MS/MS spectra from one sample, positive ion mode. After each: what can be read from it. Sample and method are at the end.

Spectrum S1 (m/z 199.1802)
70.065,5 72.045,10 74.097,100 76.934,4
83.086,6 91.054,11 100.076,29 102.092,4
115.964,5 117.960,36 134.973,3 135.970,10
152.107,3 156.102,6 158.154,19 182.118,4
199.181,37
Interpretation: Likely formula C11H22N2O ([M+H]+, ion C11H23N2O+). Likely class: Organic carbonic acids and derivatives. (p = 0.94). tR 640 s.
Ranked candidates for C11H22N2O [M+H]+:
  3-cyclohexyl-1,1-diethylurea, CCN(CC)C(=O)NC1CCCCC1 21%
  other 79%
Assigned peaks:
  70.065: C4H8N+
  72.045: C3H6NO+
  74.097: C4H12N+
  83.086: C6H11+
  91.054: C7H7+
  100.076: C5H10NO+ (loss of C6H13N)
  158.154: C9H20NO+ (loss of C2H3N)
  199.181: C11H23N2O+ (precursor)

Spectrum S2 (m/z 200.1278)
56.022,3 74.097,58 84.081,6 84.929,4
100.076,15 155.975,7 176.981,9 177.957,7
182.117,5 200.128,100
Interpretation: The ion is C10H18NO3+. (p = 0.99). tR 481 s.
Assigned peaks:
  74.097: C4H12N+
  84.081: C5H10N+
  100.076: C5H10NO+
  182.117: C10H16NO2+ (loss of H2O)
  200.128: C10H18NO3+ (precursor)

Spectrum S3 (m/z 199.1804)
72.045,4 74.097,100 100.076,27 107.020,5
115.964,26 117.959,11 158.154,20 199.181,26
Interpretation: Likely formula C11H22N2O ([M+H]+, ion C11H23N2O+). Likely class: Organic carbonic acids and derivatives. (p = 0.95). tR 700 s.
Ranked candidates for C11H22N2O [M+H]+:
  3-cyclohexyl-1,1-diethylurea, CCN(CC)C(=O)NC1CCCCC1 11%
  other 89%
Assigned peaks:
  72.045: C3H6NO+
  74.097: C4H12N+
  100.076: C5H10NO+ (loss of C6H13N)
  158.154: C9H20NO+ (loss of C2H3N)
  199.181: C11H23N2O+ (precursor)

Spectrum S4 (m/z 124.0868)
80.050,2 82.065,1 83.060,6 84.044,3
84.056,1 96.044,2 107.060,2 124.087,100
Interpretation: The ion is C6H10N3+. Likely class: Diazines. (p = 1.00). tR 640 s.
Assigned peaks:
  80.050: C5H6N+ (loss of CH4N2)
  82.065: C5H8N+ (loss of CH2N2)
  83.060: C4H7N2+ (loss of C2H3N)
  84.056: C3H6N3+ (loss of C3H4)
  107.060: C6H7N2+ (loss of NH3)
  124.087: C6H10N3+ (precursor)

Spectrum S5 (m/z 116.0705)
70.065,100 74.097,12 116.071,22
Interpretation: Likely formula C5H9NO2 ([M+H]+, ion C5H10NO2+). Likely class: Carboxylic acids and derivatives. (p = 0.94). tR 660 s.
Ranked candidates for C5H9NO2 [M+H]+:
  Proline, O=C(O)C1CCCN1 39%
  Allylglycine, C=CCC(N)C(=O)O 4%
  2-amino-3-methylbut-3-enoic acid, C=C(C)C(N)C(=O)O 4%
  other 53%
Assigned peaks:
  70.065: C4H8N+ (loss of CH2O2)
  116.071: C5H10NO2+ (precursor)

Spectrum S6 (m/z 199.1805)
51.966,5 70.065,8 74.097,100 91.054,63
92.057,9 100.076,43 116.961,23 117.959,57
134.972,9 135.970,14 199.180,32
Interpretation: Likely formula C11H22N2O ([M+H]+, ion C11H23N2O+). Likely class: Organic carbonic acids and derivatives. (p = 0.93). tR 607 s.
Ranked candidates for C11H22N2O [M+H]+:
  3-cyclohexyl-1,1-diethylurea, CCN(CC)C(=O)NC1CCCCC1 21%
  other 79%
Assigned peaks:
  70.065: C4H8N+
  74.097: C4H12N+
  91.054: C7H7+
  100.076: C5H10NO+ (loss of C6H13N)
  199.180: C11H23N2O+ (precursor)

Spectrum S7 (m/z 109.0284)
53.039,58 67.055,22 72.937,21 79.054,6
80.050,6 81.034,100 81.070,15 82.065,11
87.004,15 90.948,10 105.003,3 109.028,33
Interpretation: The ion is C6H5O2+. (p = 1.00). tR 527 s.
Ranked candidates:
  5-Hydroxymethyl-2-furancarboxaldehyde, O=Cc1ccc(CO)o1 as [M+H-H2O]+ 9%
  pyrylium-3-carbaldehyde, O=Cc1ccc[o+]c1 as [M]+ 4%
  1,4-benzoquinone, O=C1C=CC(=O)C=C1 as [M+H]+ 4%
  4-oxohexa-2,5-dienoic acid, C=CC(=O)C=CC(=O)O as [M+H-H2O]+ 4%
  other 79%
Assigned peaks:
  53.039: C4H5+ (loss of C2O2)
  81.034: C5H5O+ (loss of CO)
  109.028: C6H5O2+ (precursor)

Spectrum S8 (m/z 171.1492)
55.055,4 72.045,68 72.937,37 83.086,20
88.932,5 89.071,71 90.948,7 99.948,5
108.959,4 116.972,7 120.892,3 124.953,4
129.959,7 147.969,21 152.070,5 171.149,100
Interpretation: Likely formula C9H18N2O ([M+H]+, ion C9H19N2O+). (p = 0.97). tR 748 s.
Ranked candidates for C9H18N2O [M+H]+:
  3-Cyclohexyl-1,1-dimethylurea, CN(C)C(=O)NC1CCCCC1 29%
  other 71%
Assigned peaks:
  55.055: C4H7+
  72.045: C3H6NO+ (loss of C6H13N)
  83.086: C6H11+ (loss of C3H8N2O)
  89.071: C3H9N2O+ (loss of C6H10)
  171.149: C9H19N2O+ (precursor)

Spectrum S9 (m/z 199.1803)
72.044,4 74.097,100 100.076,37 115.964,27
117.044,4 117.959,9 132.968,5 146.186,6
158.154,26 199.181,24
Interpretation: Likely formula C11H22N2O ([M+H]+, ion C11H23N2O+). Likely class: Organic carbonic acids and derivatives. (p = 0.94). tR 733 s.
Ranked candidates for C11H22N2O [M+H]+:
  3-cyclohexyl-1,1-diethylurea, CCN(CC)C(=O)NC1CCCCC1 11%
  other 89%
Assigned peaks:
  74.097: C4H12N+
  100.076: C5H10NO+ (loss of C6H13N)
  158.154: C9H20NO+ (loss of C2H3N)
  199.181: C11H23N2O+ (precursor)

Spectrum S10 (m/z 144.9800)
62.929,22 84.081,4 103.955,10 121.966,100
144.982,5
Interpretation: No confident match or formula. tR 651 s.

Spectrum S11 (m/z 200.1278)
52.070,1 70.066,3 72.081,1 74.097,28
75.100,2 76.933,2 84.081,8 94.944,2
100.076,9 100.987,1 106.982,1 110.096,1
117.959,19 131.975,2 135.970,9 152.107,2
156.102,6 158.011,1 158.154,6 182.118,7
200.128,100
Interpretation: The ion is C10H18NO3+. (p = 1.00). tR 637 s.
Assigned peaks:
  70.066: C4H8N+
  72.081: C4H10N+
  74.097: C4H12N+
  84.081: C5H10N+
  100.076: C5H10NO+
  110.096: C7H12N+ (loss of C3H6O3)
  152.107: C9H14NO+ (loss of CH4O2)
  156.102: C8H14NO2+ (loss of C2H4O)
  182.118: C10H16NO2+ (loss of H2O)
  200.128: C10H18NO3+ (precursor)

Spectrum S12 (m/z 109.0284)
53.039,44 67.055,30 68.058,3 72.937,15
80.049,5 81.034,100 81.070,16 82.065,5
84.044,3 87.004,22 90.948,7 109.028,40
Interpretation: The ion is C6H5O2+. (p = 1.00). tR 561 s.
Ranked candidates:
  5-Hydroxymethyl-2-furancarboxaldehyde, O=Cc1ccc(CO)o1 as [M+H-H2O]+ 9%
  pyrylium-3-carbaldehyde, O=Cc1ccc[o+]c1 as [M]+ 4%
  1,4-benzoquinone, O=C1C=CC(=O)C=C1 as [M+H]+ 4%
  4-oxohexa-2,5-dienoic acid, C=CC(=O)C=CC(=O)O as [M+H-H2O]+ 4%
  other 79%
Assigned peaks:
  53.039: C4H5+ (loss of C2O2)
  81.034: C5H5O+ (loss of CO)
  109.028: C6H5O2+ (precursor)

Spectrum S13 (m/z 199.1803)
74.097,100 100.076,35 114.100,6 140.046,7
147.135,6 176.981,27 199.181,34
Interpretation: Likely formula C11H22N2O ([M+H]+, ion C11H23N2O+). Likely class: Organic carbonic acids and derivatives. (p = 0.95). tR 529 s.
Ranked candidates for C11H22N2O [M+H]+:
  3-cyclohexyl-1,1-diethylurea, CCN(CC)C(=O)NC1CCCCC1 11%
  other 89%
Assigned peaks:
  74.097: C4H12N+
  100.076: C5H10NO+ (loss of C6H13N)
  199.181: C11H23N2O+ (precursor)

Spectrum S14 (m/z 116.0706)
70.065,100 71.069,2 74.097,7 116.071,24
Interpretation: Likely formula C5H9NO2 ([M+H]+, ion C5H10NO2+). Likely class: Carboxylic acids and derivatives. (p = 0.92). tR 716 s.
Ranked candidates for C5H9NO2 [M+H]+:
  Proline, O=C(O)C1CCCN1 42%
  2-amino-3-methylbut-3-enoic acid, C=C(C)C(N)C(=O)O 5%
  Allylglycine, C=CCC(N)C(=O)O 3%
  other 50%
Assigned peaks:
  70.065: C4H8N+ (loss of CH2O2)
  116.071: C5H10NO2+ (precursor)

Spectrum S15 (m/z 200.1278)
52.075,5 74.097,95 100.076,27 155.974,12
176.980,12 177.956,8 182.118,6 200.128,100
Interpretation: The ion is C10H18NO3+. (p = 0.99). tR 575 s.
Assigned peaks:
  74.097: C4H12N+
  100.076: C5H10NO+
  182.118: C10H16NO2+ (loss of H2O)
  200.128: C10H18NO3+ (precursor)

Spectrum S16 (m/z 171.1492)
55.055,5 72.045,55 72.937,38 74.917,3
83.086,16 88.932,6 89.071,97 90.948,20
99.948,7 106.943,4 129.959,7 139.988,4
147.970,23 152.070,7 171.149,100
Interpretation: Likely formula C9H18N2O ([M+H]+, ion C9H19N2O+). (p = 0.96). tR 716 s.
Ranked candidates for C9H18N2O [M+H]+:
  3-Cyclohexyl-1,1-dimethylurea, CN(C)C(=O)NC1CCCCC1 29%
  other 71%
Assigned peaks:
  55.055: C4H7+
  72.045: C3H6NO+ (loss of C6H13N)
  83.086: C6H11+ (loss of C3H8N2O)
  89.071: C3H9N2O+ (loss of C6H10)
  171.149: C9H19N2O+ (precursor)

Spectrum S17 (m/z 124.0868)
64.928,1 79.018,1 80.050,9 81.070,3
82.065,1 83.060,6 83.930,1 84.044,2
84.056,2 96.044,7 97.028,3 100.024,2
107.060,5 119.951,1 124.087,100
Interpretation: The ion is C6H10N3+. (p = 1.00). tR 609 s.
Assigned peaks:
  80.050: C5H6N+ (loss of CH4N2)
  82.065: C5H8N+ (loss of CH2N2)
  83.060: C4H7N2+ (loss of C2H3N)
  84.056: C3H6N3+ (loss of C3H4)
  107.060: C6H7N2+ (loss of NH3)
  124.087: C6H10N3+ (precursor)

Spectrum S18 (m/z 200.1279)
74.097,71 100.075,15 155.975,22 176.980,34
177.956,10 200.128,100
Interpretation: The ion is C10H18NO3+. (p = 0.99). tR 511 s.
Assigned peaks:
  74.097: C4H12N+
  100.075: C5H10NO+
  200.128: C10H18NO3+ (precursor)

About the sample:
MS platform: Q Exactive
Sample: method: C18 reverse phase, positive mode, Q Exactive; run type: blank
Dataset: ONR Primary - Stool
